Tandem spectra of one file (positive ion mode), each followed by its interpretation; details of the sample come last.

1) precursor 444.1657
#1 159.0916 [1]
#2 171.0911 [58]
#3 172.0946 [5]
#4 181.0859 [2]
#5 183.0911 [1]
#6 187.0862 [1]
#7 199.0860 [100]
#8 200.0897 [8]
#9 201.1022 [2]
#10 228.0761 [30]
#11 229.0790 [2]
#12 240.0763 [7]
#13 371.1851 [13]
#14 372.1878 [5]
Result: Formula C24H21N5O4, ion [M+H]+. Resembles BRD-K35234321-001-01-9 (CC1C(=O)N2c3ccccc3C3(O)CC4C(=O)NC(C)(c5nc6ccccc6c(=O)n54)N1C23) but not peak for peak; possibly an isomer. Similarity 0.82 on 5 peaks. It comes off at 8.5 min.
Assigned peaks: 240.0763: C13H10N3O2+ | 228.0761: C12H10N3O2+ | 199.0860: C12H11N2O+ | 187.0862: C11H11N2O+ | 171.0911: C11H11N2+

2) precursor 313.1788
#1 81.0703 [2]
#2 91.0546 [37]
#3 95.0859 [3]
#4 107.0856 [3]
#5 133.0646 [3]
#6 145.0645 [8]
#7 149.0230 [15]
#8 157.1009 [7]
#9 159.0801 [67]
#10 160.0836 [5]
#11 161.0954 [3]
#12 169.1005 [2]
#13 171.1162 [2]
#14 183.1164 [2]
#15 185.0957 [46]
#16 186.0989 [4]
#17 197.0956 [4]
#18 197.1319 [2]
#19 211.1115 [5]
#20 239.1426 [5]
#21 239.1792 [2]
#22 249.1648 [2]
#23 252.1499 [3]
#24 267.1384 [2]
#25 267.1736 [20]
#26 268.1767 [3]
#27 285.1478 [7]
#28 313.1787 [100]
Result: The ion is C20H25O3+. Confidence 1.00. It comes off at 8.6 min.
Assigned peaks: 313.1787: C20H25O3+ precursor | 285.1478: C18H21O3+ | 267.1736: C19H23O+ | 239.1426: C17H19O+ | 211.1115: C15H15O+ | 197.0956: C14H13O+ | 185.0957: C13H13O+ | 159.0801: C11H11O+ | 157.1009: C12H13+ | 149.0230: C8H5O3+ | 145.0645: C10H9O+ | 133.0646: C9H9O+ | 91.0546: C7H7+

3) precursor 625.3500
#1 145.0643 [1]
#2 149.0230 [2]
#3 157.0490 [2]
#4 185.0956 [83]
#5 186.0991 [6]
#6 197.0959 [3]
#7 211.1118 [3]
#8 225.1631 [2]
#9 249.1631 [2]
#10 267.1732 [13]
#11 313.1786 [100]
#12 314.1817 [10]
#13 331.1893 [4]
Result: The ion is C40H49O6+. Confidence 0.97. It comes off at 8.6 min.
Assigned peaks: 331.1893: C20H27O4+ | 313.1786: C20H25O3+ | 267.1732: C19H23O+ | 185.0956: C13H13O+

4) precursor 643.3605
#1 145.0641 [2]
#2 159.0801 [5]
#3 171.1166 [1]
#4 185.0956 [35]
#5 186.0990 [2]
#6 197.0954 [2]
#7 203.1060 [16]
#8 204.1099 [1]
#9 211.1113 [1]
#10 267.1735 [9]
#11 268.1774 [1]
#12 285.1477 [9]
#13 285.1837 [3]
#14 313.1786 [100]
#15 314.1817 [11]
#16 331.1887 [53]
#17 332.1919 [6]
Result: The ion is C40H51O7+. Another ion of the same compound would help confirm this. Confidence 0.93. It comes off at 8.6 min.
Assigned peaks: 331.1887: C20H27O4+ | 313.1786: C20H25O3+ | 285.1477: C18H21O3+ | 267.1735: C19H23O+ | 203.1060: C13H15O2+ | 185.0956: C13H13O+ | 159.0801: C11H11O+

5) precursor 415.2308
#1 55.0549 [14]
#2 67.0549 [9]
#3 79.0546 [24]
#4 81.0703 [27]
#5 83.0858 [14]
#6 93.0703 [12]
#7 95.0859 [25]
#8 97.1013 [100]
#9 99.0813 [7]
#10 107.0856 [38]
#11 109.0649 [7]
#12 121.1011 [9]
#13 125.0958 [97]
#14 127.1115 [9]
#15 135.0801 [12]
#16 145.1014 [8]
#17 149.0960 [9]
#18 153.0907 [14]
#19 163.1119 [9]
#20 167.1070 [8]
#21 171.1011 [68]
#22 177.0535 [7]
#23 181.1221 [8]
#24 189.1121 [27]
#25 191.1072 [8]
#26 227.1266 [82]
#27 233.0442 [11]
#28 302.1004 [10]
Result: The ion is C21H35O8+. Confidence 0.96. It comes off at 8.5 min.
Assigned peaks: 302.1004: C13H18O8+• | 227.1266: C12H19O4+ | 191.1072: C12H15O2+ | 189.1121: C9H17O4+ | 181.1221: C11H17O2+ | 177.0535: C10H9O3+ | 171.1011: C9H15O3+ | 167.1070: C10H15O2+ | 163.1119: C11H15O+ | 153.0907: C9H13O2+ | 149.0960: C10H13O+ | 145.1014: C11H13+ | 135.0801: C9H11O+ | 127.1115: C8H15O+ | 125.0958: C8H13O+ | 121.1011: C9H13+ | 109.0649: C7H9O+ | 107.0856: C8H11+ | 99.0813: C6H11O+ | 97.1013: C7H13+ | 95.0859: C7H11+ | 93.0703: C7H9+ | 83.0858: C6H11+ | 81.0703: C6H9+ | 79.0546: C6H7+ | 67.0549: C5H7+ | 55.0549: C4H7+

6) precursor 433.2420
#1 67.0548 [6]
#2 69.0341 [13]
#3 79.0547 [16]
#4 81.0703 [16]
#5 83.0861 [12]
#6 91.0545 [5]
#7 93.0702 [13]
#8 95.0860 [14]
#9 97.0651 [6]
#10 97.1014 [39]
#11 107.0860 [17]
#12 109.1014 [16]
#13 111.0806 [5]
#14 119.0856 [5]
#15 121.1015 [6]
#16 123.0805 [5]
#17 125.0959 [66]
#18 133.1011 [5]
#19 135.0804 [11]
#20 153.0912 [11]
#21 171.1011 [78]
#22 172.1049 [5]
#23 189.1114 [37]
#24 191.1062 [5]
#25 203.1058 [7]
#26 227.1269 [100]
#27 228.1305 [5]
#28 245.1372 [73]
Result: Best ion formula, uncertain: C21H37O9+. It comes off at 8.5 min.
Assigned peaks: 245.1372: C12H21O5+ | 227.1269: C12H19O4+ | 203.1058: C13H15O2+ | 191.1062: C12H15O2+ | 189.1114: C9H17O4+ | 171.1011: C9H15O3+ | 153.0912: C9H13O2+ | 135.0804: C9H11O+ | 133.1011: C10H13+ | 125.0959: C8H13O+ | 123.0805: C8H11O+ | 121.1015: C9H13+ | 119.0856: C9H11+ | 111.0806: C7H11O+ | 109.1014: C8H13+ | 107.0860: C8H11+ | 97.1014: C7H13+ | 97.0651: C6H9O+ | 95.0860: C7H11+ | 93.0702: C7H9+ | 91.0545: C7H7+ | 83.0861: C6H11+ | 81.0703: C6H9+ | 79.0547: C6H7+ | 69.0341: C4H5O+ | 67.0548: C5H7+

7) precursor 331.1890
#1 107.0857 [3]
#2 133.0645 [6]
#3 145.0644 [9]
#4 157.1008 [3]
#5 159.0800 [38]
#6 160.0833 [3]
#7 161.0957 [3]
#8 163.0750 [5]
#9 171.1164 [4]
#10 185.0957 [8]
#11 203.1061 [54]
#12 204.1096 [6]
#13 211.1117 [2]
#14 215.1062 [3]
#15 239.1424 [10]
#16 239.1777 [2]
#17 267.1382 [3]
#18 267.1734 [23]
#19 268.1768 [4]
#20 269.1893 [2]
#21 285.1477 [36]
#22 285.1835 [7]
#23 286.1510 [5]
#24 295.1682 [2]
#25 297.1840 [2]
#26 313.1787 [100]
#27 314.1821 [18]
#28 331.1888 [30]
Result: The ion is C20H27O4+. Confidence 1.00. It comes off at 8.6 min.
Assigned peaks: 331.1888: C20H27O4+ precursor | 313.1787: C20H25O3+ | 285.1835: C19H25O2+ | 285.1477: C18H21O3+ | 267.1734: C19H23O+ | 239.1424: C17H19O+ | 203.1061: C13H15O2+ | 185.0957: C13H13O+ | 163.0750: C10H11O2+ | 159.0800: C11H11O+ | 145.0644: C10H9O+ | 133.0645: C9H9O+

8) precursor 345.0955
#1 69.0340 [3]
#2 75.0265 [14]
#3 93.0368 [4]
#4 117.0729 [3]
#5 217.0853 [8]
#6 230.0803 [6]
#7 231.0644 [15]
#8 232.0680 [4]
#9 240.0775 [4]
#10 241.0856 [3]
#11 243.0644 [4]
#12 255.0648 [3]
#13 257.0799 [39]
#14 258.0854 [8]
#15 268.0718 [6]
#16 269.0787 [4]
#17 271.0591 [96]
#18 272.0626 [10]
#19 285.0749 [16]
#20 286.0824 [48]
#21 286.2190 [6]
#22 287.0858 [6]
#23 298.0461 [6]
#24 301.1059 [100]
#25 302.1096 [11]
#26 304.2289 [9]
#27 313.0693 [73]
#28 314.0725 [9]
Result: Level 2: Trypacidin | C18H16O7 | [M+H]+ | COC(=O)C1=CC(=O)C=C(OC)C12Oc1cc(C)cc(OC)c1C2=O. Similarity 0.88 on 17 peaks. It comes off at 8.7 min.
Assigned peaks: 313.0693: C17H13O6+ | 301.1059: C17H17O5+ | 286.0824: C16H14O5+• | 285.0749: C16H13O5+ (piece *C1=CC(=O)C=C(OC)C12Oc1cc(C)cc(OC)c1C2=O) | 271.0591: C15H11O5+ | 257.0799: C15H13O4+ | 255.0648: C15H11O4+ | 243.0644: C14H11O4+ | 241.0856: C15H13O3+

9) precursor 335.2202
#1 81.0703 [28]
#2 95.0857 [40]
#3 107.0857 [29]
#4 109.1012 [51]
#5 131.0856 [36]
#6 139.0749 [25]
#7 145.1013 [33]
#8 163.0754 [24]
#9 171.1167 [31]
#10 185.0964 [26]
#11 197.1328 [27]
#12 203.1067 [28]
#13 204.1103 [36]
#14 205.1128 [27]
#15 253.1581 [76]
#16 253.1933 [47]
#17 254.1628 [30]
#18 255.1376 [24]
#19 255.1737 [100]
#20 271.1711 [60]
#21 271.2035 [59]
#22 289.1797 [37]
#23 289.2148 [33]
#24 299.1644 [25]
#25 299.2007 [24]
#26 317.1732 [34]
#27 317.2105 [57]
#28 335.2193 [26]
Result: Likely formula C20H30O4 ([M+H]+, ion C20H31O4+). Confidence 0.91. It comes off at 8.7 min.
Assigned peaks: 335.2193: C20H31O4+ precursor | 317.2105: C20H29O3+ | 299.2007: C20H27O2+ | 289.2148: C19H29O2+ | 289.1797: C18H25O3+ | 255.1737: C18H23O+ | 255.1376: C17H19O2+ | 253.1581: C18H21O+ | 203.1067: C13H15O2+ | 171.1167: C13H15+ | 163.0754: C10H11O2+ | 145.1013: C11H13+ | 139.0749: C8H11O2+ | 131.0856: C10H11+ | 109.1012: C8H13+ | 107.0857: C8H11+ | 95.0857: C7H11+ | 81.0703: C6H9+

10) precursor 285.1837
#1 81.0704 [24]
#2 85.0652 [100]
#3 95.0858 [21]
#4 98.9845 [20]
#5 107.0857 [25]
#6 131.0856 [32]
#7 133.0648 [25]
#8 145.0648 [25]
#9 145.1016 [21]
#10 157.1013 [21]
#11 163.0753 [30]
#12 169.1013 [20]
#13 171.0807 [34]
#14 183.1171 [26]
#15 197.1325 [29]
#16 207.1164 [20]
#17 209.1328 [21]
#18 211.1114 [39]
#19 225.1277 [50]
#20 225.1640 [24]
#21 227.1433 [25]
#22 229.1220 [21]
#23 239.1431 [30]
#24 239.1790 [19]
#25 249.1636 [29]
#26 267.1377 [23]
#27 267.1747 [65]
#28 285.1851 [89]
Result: The ion is C19H25O2+. Confidence 1.00. It comes off at 8.6 min.
Assigned peaks: 285.1851: C19H25O2+ precursor | 267.1747: C19H23O+ | 249.1636: C19H21+ | 239.1790: C18H23+ | 239.1431: C17H19O+ | 229.1220: C15H17O2+ | 227.1433: C16H19O+ | 225.1640: C17H21+ | 225.1277: C16H17O+ | 211.1114: C15H15O+ | 209.1328: C16H17+ | 207.1164: C16H15+ | 197.1325: C15H17+ | 183.1171: C14H15+ | 171.0807: C12H11O+ | 169.1013: C13H13+ | 163.0753: C10H11O2+ | 157.1013: C12H13+ | 145.1016: C11H13+ | 145.0648: C10H9O+ | 133.0648: C9H9O+ | 131.0856: C10H11+ | 107.0857: C8H11+ | 95.0858: C7H11+ | 85.0652: C5H9O+ | 81.0704: C6H9+

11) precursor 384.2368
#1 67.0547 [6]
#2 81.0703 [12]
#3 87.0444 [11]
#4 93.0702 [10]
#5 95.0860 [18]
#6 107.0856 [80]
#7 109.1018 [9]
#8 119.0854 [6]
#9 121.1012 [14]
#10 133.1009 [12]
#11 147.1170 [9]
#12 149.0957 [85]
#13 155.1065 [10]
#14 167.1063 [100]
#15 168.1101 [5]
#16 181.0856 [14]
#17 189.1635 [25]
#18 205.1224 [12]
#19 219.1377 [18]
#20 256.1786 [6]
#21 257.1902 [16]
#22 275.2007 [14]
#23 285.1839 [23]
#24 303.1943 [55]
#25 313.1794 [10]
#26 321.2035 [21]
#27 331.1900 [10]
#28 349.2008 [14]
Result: Likely formula C20H30O6 ([M+NH4]+, ion C20H34NO6+). Confidence 0.93. It comes off at 8.6 min.
Assigned peaks: 349.2008: C20H29O5+ | 331.1900: C20H27O4+ | 313.1794: C20H25O3+ | 303.1943: C19H27O3+ | 285.1839: C19H25O2+ | 275.2007: C18H27O2+ | 257.1902: C18H25O+ | 219.1377: C14H19O2+ | 205.1224: C13H17O2+ | 189.1635: C14H21+ | 181.0856: C10H13O3+ | 167.1063: C10H15O2+ | 155.1065: C9H15O2+ | 149.0957: C10H13O+ | 147.1170: C11H15+ | 133.1009: C10H13+ | 121.1012: C9H13+ | 119.0854: C9H11+ | 109.1018: C8H13+ | 107.0856: C8H11+ | 95.0860: C7H11+ | 93.0702: C7H9+ | 87.0444: C4H7O2+ | 81.0703: C6H9+ | 67.0547: C5H7+

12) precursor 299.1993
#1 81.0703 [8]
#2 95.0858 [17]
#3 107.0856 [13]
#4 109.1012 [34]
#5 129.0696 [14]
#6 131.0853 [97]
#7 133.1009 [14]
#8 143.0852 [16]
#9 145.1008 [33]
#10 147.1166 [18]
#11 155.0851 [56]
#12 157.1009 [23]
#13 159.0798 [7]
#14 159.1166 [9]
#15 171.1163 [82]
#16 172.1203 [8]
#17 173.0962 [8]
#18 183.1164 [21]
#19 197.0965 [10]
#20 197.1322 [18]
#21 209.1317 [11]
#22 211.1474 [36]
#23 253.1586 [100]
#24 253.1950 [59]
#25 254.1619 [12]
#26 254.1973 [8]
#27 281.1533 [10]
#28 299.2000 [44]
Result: The ion is C20H27O2+. Confidence 1.00. It comes off at 8.6 min.
Assigned peaks: 299.2000: C20H27O2+ precursor | 253.1950: C19H25+ | 253.1586: C18H21O+ | 211.1474: C16H19+ | 209.1317: C16H17+ | 197.1322: C15H17+ | 197.0965: C14H13O+ | 183.1164: C14H15+ | 173.0962: C12H13O+ | 171.1163: C13H15+ | 159.1166: C12H15+ | 159.0798: C11H11O+ | 157.1009: C12H13+ | 155.0851: C12H11+ | 147.1166: C11H15+ | 145.1008: C11H13+ | 143.0852: C11H11+ | 133.1009: C10H13+ | 131.0853: C10H11+ | 129.0696: C10H9+ | 109.1012: C8H13+ | 107.0856: C8H11+ | 95.0858: C7H11+ | 81.0703: C6H9+

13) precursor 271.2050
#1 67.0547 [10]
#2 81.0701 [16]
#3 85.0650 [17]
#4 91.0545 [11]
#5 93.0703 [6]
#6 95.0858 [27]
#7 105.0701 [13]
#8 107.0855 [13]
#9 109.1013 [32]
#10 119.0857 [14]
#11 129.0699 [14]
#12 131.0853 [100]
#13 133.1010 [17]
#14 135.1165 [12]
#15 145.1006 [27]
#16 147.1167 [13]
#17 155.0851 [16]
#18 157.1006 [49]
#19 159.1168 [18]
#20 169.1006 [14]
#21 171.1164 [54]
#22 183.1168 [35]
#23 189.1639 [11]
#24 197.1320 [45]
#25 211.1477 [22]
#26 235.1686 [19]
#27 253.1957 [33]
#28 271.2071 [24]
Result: The ion is C19H27O+. Confidence 1.00. It comes off at 8.7 min.
Assigned peaks: 271.2071: C19H27O+ precursor | 253.1957: C19H25+ | 211.1477: C16H19+ | 197.1320: C15H17+ | 189.1639: C14H21+ | 183.1168: C14H15+ | 171.1164: C13H15+ | 169.1006: C13H13+ | 159.1168: C12H15+ | 157.1006: C12H13+ | 155.0851: C12H11+ | 147.1167: C11H15+ | 145.1006: C11H13+ | 135.1165: C10H15+ | 133.1010: C10H13+ | 131.0853: C10H11+ | 129.0699: C10H9+ | 119.0857: C9H11+ | 109.1013: C8H13+ | 107.0855: C8H11+ | 105.0701: C8H9+ | 95.0858: C7H11+ | 93.0703: C7H9+ | 91.0545: C7H7+ | 85.0650: C5H9O+ | 81.0701: C6H9+ | 67.0547: C5H7+

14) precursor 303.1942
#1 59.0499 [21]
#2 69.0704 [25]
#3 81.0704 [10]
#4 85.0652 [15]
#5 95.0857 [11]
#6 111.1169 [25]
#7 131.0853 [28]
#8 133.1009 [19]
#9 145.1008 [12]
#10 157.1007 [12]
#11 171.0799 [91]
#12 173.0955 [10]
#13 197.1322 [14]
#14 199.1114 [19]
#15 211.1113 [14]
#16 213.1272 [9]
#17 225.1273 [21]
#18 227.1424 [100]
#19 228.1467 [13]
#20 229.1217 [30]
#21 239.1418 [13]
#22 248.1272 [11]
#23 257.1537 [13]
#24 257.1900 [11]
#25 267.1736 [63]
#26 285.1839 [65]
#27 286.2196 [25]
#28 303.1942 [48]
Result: The ion is C19H27O3+. Confidence 0.99. It comes off at 8.6 min.
Assigned peaks: 303.1942: C19H27O3+ precursor | 285.1839: C19H25O2+ | 267.1736: C19H23O+ | 257.1900: C18H25O+ | 257.1537: C17H21O2+ | 239.1418: C17H19O+ | 229.1217: C15H17O2+ | 227.1424: C16H19O+ | 225.1273: C16H17O+ | 213.1272: C15H17O+ | 199.1114: C14H15O+ | 197.1322: C15H17+ | 173.0955: C12H13O+ | 171.0799: C12H11O+ | 157.1007: C12H13+ | 145.1008: C11H13+ | 133.1009: C10H13+ | 131.0853: C10H11+ | 111.1169: C8H15+ | 95.0857: C7H11+ | 85.0652: C5H9O+ | 81.0704: C6H9+ | 69.0704: C5H9+ | 59.0499: C3H7O+

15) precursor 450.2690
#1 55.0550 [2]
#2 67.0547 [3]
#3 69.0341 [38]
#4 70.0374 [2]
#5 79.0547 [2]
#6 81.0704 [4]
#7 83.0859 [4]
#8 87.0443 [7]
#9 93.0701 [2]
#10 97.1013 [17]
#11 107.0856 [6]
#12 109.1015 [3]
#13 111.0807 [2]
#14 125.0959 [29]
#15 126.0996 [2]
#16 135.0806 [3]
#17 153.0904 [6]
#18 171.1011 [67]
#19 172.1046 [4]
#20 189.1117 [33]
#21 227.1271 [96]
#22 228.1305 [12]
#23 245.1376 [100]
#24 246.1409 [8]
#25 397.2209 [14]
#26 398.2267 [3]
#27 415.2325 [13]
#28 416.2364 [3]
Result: Best ion formula, uncertain: C21H40NO9+. It comes off at 8.5 min.
Assigned peaks: 415.2325: C21H35O8+ | 397.2209: C21H33O7+ | 245.1376: C12H21O5+ | 227.1271: C12H19O4+ | 189.1117: C9H17O4+ | 171.1011: C9H15O3+ | 153.0904: C9H13O2+ | 125.0959: C8H13O+ | 107.0856: C8H11+ | 97.1013: C7H13+ | 87.0443: C4H7O2+ | 83.0859: C6H11+ | 69.0341: C4H5O+

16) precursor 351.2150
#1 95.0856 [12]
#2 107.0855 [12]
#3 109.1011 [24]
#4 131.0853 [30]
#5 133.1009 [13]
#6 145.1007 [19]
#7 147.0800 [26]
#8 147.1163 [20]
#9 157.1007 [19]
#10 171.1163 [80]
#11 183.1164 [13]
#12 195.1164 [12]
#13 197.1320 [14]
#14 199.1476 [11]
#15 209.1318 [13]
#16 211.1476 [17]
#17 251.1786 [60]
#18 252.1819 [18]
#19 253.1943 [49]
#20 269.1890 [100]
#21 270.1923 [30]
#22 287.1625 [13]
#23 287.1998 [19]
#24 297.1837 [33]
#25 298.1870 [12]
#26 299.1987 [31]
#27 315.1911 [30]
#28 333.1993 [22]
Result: Likely formula C20H30O5 ([M+H]+, ion C20H31O5+). Confidence 0.97. It comes off at 8.6 min.
Assigned peaks: 297.1837: C20H25O2+ | 287.1998: C19H27O2+ | 269.1890: C19H25O+ | 253.1943: C19H25+ | 251.1786: C19H23+ | 199.1476: C15H19+ | 183.1164: C14H15+ | 171.1163: C13H15+ | 157.1007: C12H13+ | 147.1163: C11H15+ | 147.0800: C10H11O+ | 145.1007: C11H13+ | 133.1009: C10H13+ | 131.0853: C10H11+ | 109.1011: C8H13+ | 107.0855: C8H11+ | 95.0856: C7H11+

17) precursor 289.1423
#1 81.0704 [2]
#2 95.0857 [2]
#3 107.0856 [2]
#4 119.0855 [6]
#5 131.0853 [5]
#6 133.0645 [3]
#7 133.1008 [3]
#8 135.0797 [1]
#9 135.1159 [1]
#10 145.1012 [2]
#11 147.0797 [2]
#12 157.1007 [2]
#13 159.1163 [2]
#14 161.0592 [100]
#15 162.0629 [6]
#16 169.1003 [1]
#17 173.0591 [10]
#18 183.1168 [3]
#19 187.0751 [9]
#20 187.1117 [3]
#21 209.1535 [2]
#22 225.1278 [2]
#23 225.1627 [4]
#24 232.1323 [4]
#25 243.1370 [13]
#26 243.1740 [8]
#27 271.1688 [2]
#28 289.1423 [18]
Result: The ion is C17H21O4+. Class: Prenol lipids. Confidence 1.00. It comes off at 8.6 min.
Assigned peaks: 289.1423: C17H21O4+ precursor | 243.1370: C16H19O2+ | 187.0751: C12H11O2+ | 173.0591: C11H9O2+ | 161.0592: C10H9O2+ | 131.0853: C10H11+ | 119.0855: C9H11+

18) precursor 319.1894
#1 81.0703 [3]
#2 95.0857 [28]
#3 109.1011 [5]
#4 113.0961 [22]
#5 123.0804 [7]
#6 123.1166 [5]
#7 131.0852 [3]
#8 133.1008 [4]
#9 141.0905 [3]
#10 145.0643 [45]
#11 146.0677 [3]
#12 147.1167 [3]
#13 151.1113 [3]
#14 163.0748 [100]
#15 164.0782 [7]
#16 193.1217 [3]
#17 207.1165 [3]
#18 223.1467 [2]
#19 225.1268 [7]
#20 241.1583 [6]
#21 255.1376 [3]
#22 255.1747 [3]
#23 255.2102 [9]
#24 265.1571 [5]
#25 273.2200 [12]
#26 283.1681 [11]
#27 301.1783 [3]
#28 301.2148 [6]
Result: The ion is C19H27O4+. Confidence 1.00. It comes off at 8.7 min.
Assigned peaks: 283.1681: C19H23O2+ | 241.1583: C17H21O+ | 225.1268: C16H17O+ | 163.0748: C10H11O2+ | 145.0643: C10H9O+ | 123.1166: C9H15+ | 123.0804: C8H11O+ | 113.0961: C7H13O+ | 109.1011: C8H13+ | 95.0857: C7H11+

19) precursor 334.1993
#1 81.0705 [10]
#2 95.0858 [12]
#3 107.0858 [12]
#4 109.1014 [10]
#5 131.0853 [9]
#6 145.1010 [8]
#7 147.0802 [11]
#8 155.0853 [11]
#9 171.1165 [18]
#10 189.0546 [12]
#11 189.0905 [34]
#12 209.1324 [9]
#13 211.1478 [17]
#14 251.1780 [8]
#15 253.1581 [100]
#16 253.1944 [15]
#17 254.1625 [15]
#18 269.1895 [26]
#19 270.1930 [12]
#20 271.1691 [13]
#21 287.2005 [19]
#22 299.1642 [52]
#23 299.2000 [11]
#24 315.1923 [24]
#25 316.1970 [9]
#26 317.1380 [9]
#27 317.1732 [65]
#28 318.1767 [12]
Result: Likely formula C19H24O4 ([M+NH4]+, ion C19H28NO4+). Confidence 0.92. It comes off at 8.6 min.
Candidates for C19H24O4 [M+NH4]+, with the chance of each: CC(=O)c1ccc2c(c1)C(O)CC1C(C)(C(=O)O)CCCC21C 0.35 | none of these 0.65
Assigned peaks: 317.1732: C19H25O4+ | 299.1642: C19H23O3+ | 271.1691: C18H23O2+ | 253.1581: C18H21O+ | 211.1478: C16H19+ | 209.1324: C16H17+ | 189.0905: C12H13O2+ | 189.0546: C11H9O3+ | 171.1165: C13H15+ | 155.0853: C12H11+ | 147.0802: C10H11O+ | 145.1010: C11H13+ | 131.0853: C10H11+ | 109.1014: C8H13+ | 107.0858: C8H11+ | 95.0858: C7H11+ | 81.0705: C6H9+

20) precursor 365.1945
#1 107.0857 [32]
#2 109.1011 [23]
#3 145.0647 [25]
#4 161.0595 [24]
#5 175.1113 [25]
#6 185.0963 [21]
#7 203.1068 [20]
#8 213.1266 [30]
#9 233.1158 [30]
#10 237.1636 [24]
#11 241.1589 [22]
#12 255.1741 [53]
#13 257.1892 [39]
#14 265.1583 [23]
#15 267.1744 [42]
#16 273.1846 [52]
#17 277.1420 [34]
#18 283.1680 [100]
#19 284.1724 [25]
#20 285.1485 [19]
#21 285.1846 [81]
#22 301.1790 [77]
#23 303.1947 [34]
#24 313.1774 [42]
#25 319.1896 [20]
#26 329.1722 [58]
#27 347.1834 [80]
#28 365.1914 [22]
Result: Likely formula C20H28O6 ([M+H]+, ion C20H29O6+). Confidence 0.90. It comes off at 8.5 min.
Assigned peaks: 365.1914: C20H29O6+ precursor | 319.1896: C19H27O4+ | 303.1947: C19H27O3+ | 301.1790: C19H25O3+ | 285.1846: C19H25O2+ | 285.1485: C18H21O3+ | 283.1680: C19H23O2+ | 273.1846: C18H25O2+ | 267.1744: C19H23O+ | 265.1583: C19H21O+ | 257.1892: C18H25O+ | 255.1741: C18H23O+ | 241.1589: C17H21O+ | 237.1636: C18H21+ | 213.1266: C15H17O+ | 203.1068: C13H15O2+ | 185.0963: C13H13O+ | 175.1113: C12H15O+ | 161.0595: C10H9O2+ | 145.0647: C10H9O+ | 109.1011: C8H13+ | 107.0857: C8H11+

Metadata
Listed for the study as a whole: Bacteria, Fungi
Instrument: Q Exactive Plus
Setting: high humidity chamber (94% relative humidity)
Material: building material coupon swab
Dataset: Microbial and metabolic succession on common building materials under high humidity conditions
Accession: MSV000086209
